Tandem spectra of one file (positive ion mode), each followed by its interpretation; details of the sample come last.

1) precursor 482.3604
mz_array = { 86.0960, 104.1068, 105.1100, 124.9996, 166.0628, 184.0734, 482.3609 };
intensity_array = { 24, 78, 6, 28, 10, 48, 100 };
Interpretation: Diagnostic: 184.0734 phosphocholine head group, 104.1068 choline. Lipid LPC O-16:0 (C24H52NO6P, [M+H]+), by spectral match. The spectrum gives chain length, not branching or attachment site. Retention time: 13.0 min.

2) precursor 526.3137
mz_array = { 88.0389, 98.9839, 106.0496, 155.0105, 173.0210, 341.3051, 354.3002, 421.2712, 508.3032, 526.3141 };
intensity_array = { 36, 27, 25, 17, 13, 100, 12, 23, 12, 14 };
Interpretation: Assigned ions: 341.3051 C21H41O3+, 106.0496 C3H8NO3+, 98.9839 H4O4P+. Tentative: LPS 18:0 (C24H48NO9P, [M+H]+). Branching and the place of the chain on the backbone are not determined. Retention time: 13.6 min.

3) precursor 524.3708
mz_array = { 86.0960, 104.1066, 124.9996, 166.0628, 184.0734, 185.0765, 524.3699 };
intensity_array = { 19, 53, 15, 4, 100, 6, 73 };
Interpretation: LPC 18:0, C26H54NO7P, [M+H]+; lysophosphatidylcholine by its class-specific fragments. Branching and the place of the chain on the backbone are not determined. Retention time: 14.0 min.

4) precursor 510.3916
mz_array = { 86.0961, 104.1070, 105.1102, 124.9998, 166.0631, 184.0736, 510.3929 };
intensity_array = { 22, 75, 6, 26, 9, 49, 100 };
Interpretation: Lipid LPC O-18:0 (C26H56NO6P, [M+H]+), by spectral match. Retention time: 14.3 min.

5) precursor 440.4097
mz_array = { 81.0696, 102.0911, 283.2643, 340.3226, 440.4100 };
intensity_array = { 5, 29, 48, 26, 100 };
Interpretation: Ion formula C27H54NO3+; adduct and structure open. Retention time: 14.5 min.
Candidates, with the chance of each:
0.07 N-(1,5-dihydroxypentan-3-yl)docos-13-enamide, CCCCCCCCC=CCCCCCCCCCCCC(=O)NC(CCO)CCO as [M+H]+
0.05 [(Z)-docos-13-enoyl]-bis(2-hydroxyethyl)-methylazanium, CCCCCCCCC=CCCCCCCCCCCCC(=O)[N+](C)(CCO)CCO as [M]+
0.03 N-(2,4-dihydroxypentan-3-yl)docos-13-enamide, CCCCCCCCC=CCCCCCCCCCCCC(=O)NC(C(C)O)C(C)O as [M+H]+
0.85 something else

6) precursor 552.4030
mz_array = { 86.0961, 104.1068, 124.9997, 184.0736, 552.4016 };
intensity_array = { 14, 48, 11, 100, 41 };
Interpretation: Fragments: 184.0736 C5H15NO4P+, 124.9997 C2H6O4P+, 104.1068 C5H14NO+, 86.0961 C5H12N+. Lipid: LPC 20:0 (C28H58NO7P, [M+H]+). Retention time: 15.4 min.

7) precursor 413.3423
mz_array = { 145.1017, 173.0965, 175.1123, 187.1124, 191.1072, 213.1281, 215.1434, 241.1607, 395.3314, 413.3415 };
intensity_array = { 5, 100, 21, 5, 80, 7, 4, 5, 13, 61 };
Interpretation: Fragments: 395.3314 C28H43O+, 213.1281 C15H17O+, 191.1072 C12H15O2+, 175.1123 C12H15O+, 173.0965 C12H13O+, 145.1017 C11H13+. Likely formula C28H44O2 ([M+H]+, ion C28H45O2+). Retention time: 17.5 min.
Candidates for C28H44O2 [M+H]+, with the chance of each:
0.20 CC(C)C(C)CCC(C)C1CCC2C3=C(CCC21C)C1(C)CCC(O)CC1=CC3=O (in silico)
0.80 something else

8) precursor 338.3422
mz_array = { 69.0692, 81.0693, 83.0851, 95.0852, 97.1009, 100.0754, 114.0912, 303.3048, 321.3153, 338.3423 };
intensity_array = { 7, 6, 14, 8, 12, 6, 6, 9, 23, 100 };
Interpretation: Likely formula C22H43NO ([M+H]+, ion C22H44NO+). Likely class: Fatty Acyls. Retention time: 18.9 min.

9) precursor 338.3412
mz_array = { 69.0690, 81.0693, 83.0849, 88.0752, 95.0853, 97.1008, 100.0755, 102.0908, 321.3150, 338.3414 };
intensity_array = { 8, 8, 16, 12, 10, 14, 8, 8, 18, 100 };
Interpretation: [M+H]+ of C22H43NO. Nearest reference: FA 22:1 amide; the fit is partial. Double-bond position and branching are not determined. Retention time: 20.2 min.

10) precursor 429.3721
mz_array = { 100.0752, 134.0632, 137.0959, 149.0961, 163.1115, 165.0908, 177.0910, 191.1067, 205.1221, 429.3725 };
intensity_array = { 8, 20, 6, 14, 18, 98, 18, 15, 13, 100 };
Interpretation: Peaks explained: 177.0910 C11H13O2+, 165.0908 C10H13O2+, 163.1115 C11H15O+. Ion formula C29H49O2+; adduct and structure open. Likely class: Prenol lipids. Retention time: 20.5 min.

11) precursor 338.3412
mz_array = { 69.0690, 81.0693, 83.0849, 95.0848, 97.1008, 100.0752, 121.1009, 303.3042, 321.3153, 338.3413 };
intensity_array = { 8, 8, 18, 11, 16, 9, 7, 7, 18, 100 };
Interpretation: Fragments: 321.3153 C22H41O+, 97.1008 C7H13+, 95.0848 C7H11+, 83.0849 C6H11+. [M+H]+ of C22H43NO. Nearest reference: FA 22:1 amide; the fit is partial. Retention time: 21.2 min.

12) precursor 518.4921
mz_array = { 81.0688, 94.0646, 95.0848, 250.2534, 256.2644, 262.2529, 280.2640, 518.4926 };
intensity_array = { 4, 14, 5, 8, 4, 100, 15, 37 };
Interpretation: Ion formula C34H64NO2+; adduct and structure open. Retention time: 21.5 min.

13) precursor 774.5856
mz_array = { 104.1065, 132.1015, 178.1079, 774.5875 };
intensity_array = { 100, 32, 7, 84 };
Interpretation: Tentative composition C46H80NO8+. Retention time: 22.1 min.

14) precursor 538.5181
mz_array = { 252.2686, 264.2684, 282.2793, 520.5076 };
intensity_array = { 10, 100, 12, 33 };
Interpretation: Fragments: 520.5076 C34H66NO2+, 282.2793 C18H36NO+, 264.2684 C18H34N+. Cer 18:1;O2/16:0, C34H67NO3, [M+H]+; ceramide by its class-specific fragments. Retention time: 22.3 min.

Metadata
Source: Montastraea cavernosa
Instrument: impact II
Preparation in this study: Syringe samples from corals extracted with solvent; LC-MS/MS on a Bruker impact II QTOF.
Sample metadata: material: coral syringe sample
Data set: Broward County SCTLD Diseased, Recovered, Healthy Corals, Cultured Symbiodiniaceae
